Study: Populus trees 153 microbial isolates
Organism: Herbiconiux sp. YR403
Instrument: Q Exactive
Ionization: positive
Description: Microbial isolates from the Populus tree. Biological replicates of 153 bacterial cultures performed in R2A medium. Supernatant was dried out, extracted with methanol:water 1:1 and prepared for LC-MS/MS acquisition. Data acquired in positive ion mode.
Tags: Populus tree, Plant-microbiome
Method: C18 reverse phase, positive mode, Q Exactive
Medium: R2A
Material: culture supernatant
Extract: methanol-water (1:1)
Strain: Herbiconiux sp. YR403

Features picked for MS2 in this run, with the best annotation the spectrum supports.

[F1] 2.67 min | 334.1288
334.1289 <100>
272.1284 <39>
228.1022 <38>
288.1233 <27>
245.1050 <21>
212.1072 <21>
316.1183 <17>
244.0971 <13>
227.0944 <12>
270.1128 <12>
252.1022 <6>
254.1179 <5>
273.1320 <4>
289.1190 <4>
Fragments: 288.1233 C16H18NO4+, 272.1284 C16H18NO3+, 228.1022 C14H14NO2+, 212.1072 C14H14NO+. Ion formula C17H20NO6+; adduct and structure open.

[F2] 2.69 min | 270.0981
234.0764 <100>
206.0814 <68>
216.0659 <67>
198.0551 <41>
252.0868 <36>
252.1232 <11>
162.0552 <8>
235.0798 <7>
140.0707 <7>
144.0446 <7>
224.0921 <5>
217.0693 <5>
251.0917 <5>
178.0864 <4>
Fragments: 234.0764 C12H12NO4+, 206.0814 C11H12NO3+. C12H16NO6+; most likely C12H15NO6 as [M+H]+. No structure assigned. Class: Benzene and substituted derivatives.
Ranked candidates for C12H15NO6 [M+H]+: 2-(2,3,4,5-tetrahydroxypent-1-enylamino)benzoic acid, O=C(O)c1ccccc1NC=C(O)C(O)C(O)CO (48%); 2-[(2,3,4-trihydroxyoxolan-2-yl)methylamino]benzoic acid, O=C(O)c1ccccc1NCC1(O)OCC(O)C1O (13%); Nc1c(C(=O)O)cccc1C1OC(CO)C(O)C1O (6%); O=C(O)c1ccccc1NC1OC(CO)C(O)C1O (4%); 2-[(3,4,5-trihydroxyoxan-2-yl)amino]benzoic acid, O=C(O)c1ccccc1NC1OCC(O)C(O)C1O (4%); other (25%)

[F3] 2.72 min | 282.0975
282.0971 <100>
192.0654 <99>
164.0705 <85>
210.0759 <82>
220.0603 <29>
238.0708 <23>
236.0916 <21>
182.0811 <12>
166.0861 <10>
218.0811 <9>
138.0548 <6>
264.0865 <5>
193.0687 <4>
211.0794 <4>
Main product ions: 238.0708 C11H12NO5+, 236.0916 C12H14NO4+, 220.0603 C11H10NO4+, 210.0759 C10H12NO4+, 192.0654 C10H10NO3+, 164.0705 C9H10NO2+. Ion formula C13H16NO6+; adduct and structure open.
